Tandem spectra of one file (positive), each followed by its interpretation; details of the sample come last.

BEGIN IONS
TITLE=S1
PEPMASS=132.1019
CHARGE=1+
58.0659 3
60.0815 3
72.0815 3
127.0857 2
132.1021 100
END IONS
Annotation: C6H14NO2+; most likely C6H13NO2 as [M+H]+. No structure assigned. Estimated probability 0.90. tR 582 s. Collision energy 35.
Peaks: m/z 58.0659 C3H8N+ | m/z 60.0815 C3H10N+ | m/z 72.0815 C4H10N+ | m/z 132.1021 C6H14NO2+ precursor

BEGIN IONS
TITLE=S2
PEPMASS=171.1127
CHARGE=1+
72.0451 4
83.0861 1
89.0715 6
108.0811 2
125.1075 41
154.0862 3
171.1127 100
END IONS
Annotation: Ion formula C8H15N2O2+; adduct and structure open. Likely class: Carboxylic acids and derivatives. Estimated probability 1.00. tR 580 s. Collision energy 35.
Peaks: m/z 72.0451 C3H6NO+ | m/z 89.0715 C3H9N2O+ | m/z 108.0811 C7H10N+ | m/z 125.1075 C7H13N2+ | m/z 154.0862 C8H12NO2+ | m/z 171.1127 C8H15N2O2+ precursor

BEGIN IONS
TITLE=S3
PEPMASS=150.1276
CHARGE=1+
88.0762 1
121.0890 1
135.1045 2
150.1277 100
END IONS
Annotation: Ion formula C10H16N+; adduct and structure open. Estimated probability 1.00. tR 576 s. Collision energy 35.
Peaks: m/z 121.0890 C8H11N+• | m/z 135.1045 C9H13N+• | m/z 150.1277 C10H16N+ precursor

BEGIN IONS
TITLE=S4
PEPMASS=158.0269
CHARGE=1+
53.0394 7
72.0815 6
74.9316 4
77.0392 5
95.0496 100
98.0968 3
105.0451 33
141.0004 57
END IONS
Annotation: Benzenesulfonamide, C6H7NO2S, [M+H]+, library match (level 2). SMILES N=S(=O)(O)c1ccccc1. tR 588 s. Collision energy 35.
Peaks: m/z 53.0394 C4H5+ | m/z 77.0392 C6H5+ phenyl | m/z 95.0496 C6H7O+ | m/z 141.0004 C6H5O2S+

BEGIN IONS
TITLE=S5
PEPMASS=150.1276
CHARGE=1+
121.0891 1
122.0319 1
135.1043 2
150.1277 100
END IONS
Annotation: Ion formula C10H16N+; adduct and structure open. Estimated probability 0.99. tR 587 s. Collision energy 35.
Peaks: m/z 121.0891 C8H11N+• | m/z 135.1043 C9H13N+• | m/z 150.1277 C10H16N+ precursor

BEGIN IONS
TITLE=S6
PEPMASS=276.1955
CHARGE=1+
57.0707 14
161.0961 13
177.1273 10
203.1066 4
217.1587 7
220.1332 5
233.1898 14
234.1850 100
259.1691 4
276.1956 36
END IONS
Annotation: Ion formula C17H26NO2+; adduct and structure open. Estimated probability 0.93. tR 574 s. Collision energy 35.
Ranked candidates for C17H25NO2 [M+H]+: 0.10 CC(C)(C)c1cc(C2CC(=O)N2)cc(C(C)(C)C)c1O (in silico) | 0.03 3-(3,5-ditert-butyl-2-hydroxyphenyl)prop-2-enamide, CC(C)(C)c1cc(C=CC(N)=O)c(O)c(C(C)(C)C)c1 | 0.87 other
Peaks: m/z 57.0707 C4H9+ | m/z 161.0961 C11H13O+ | m/z 177.1273 C12H17O+ | m/z 217.1587 C15H21O+ | m/z 220.1332 C13H18NO2+ | m/z 233.1898 C16H25O+ | m/z 234.1850 C15H24NO+ | m/z 259.1691 C17H23O2+ | m/z 276.1956 C17H26NO2+ precursor

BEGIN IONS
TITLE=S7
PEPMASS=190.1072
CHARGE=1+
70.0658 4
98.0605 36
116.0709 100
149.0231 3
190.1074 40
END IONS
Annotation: Ion formula C8H16NO4+; adduct and structure open. Likely class: Carboxylic acids and derivatives. Estimated probability 1.00. tR 577 s. Collision energy 35.
Peaks: m/z 70.0658 C4H8N+ | m/z 98.0605 C5H8NO+ | m/z 116.0709 C5H10NO2+ | m/z 190.1074 C8H16NO4+ precursor

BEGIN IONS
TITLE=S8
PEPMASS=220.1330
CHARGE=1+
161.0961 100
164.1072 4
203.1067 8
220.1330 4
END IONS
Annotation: Ion formula C13H18NO2+; adduct and structure open. Estimated probability 0.98. tR 574 s. Collision energy 35.
Peaks: m/z 161.0961 C11H13O+ | m/z 164.1072 C10H14NO+ | m/z 203.1067 C13H15O2+ | m/z 220.1330 C13H18NO2+ precursor

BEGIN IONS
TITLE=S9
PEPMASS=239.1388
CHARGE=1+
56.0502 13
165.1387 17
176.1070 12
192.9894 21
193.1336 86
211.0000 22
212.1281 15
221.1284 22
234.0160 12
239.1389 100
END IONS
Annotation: Ion formula probably C12H19N2O3+. Estimated probability 0.71. tR 583 s. Collision energy 35.
Peaks: m/z 56.0502 C3H6N+ | m/z 165.1387 C10H17N2+ | m/z 176.1070 C11H14NO+ | m/z 193.1336 C11H17N2O+ | m/z 212.1281 C11H18NO3+ | m/z 221.1284 C12H17N2O2+ | m/z 239.1389 C12H19N2O3+ precursor

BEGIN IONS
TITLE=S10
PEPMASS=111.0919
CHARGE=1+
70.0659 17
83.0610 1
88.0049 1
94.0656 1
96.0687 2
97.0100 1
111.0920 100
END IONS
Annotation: Ion formula C6H11N2+; adduct and structure open. Estimated probability 0.99. tR 583 s. Collision energy 35.
Peaks: m/z 70.0659 C4H8N+ | m/z 94.0656 C6H8N+ | m/z 111.0920 C6H11N2+ precursor

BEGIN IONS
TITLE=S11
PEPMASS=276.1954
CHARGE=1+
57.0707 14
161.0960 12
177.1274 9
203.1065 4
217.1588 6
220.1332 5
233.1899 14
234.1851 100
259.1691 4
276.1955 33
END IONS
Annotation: Ion formula C17H26NO2+; adduct and structure open. Estimated probability 0.93. tR 585 s. Collision energy 35.
Ranked candidates for C17H25NO2 [M+H]+: 0.10 CC(C)(C)c1cc(C2CC(=O)N2)cc(C(C)(C)C)c1O (in silico) | 0.03 3-(3,5-ditert-butyl-2-hydroxyphenyl)prop-2-enamide, CC(C)(C)c1cc(C=CC(N)=O)c(O)c(C(C)(C)C)c1 | 0.87 other
Peaks: m/z 57.0707 C4H9+ | m/z 161.0960 C11H13O+ | m/z 177.1274 C12H17O+ | m/z 217.1588 C15H21O+ | m/z 220.1332 C13H18NO2+ | m/z 233.1899 C16H25O+ | m/z 234.1851 C15H24NO+ | m/z 259.1691 C17H23O2+ | m/z 276.1955 C17H26NO2+ precursor

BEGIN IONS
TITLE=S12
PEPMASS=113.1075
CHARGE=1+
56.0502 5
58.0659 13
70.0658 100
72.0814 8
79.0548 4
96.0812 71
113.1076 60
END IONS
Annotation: C6H13N2+; most likely C6H12N2 as [M+H]+. No structure assigned. Estimated probability 0.96. tR 584 s. Collision energy 35.
Peaks: m/z 56.0502 C3H6N+ | m/z 58.0659 C3H8N+ | m/z 70.0658 C4H8N+ | m/z 72.0814 C4H10N+ | m/z 96.0812 C6H10N+ | m/z 113.1076 C6H13N2+ precursor

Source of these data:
Instrument: Q Exactive
Run type: blank
Method: HILIC positive mode DDA
Project: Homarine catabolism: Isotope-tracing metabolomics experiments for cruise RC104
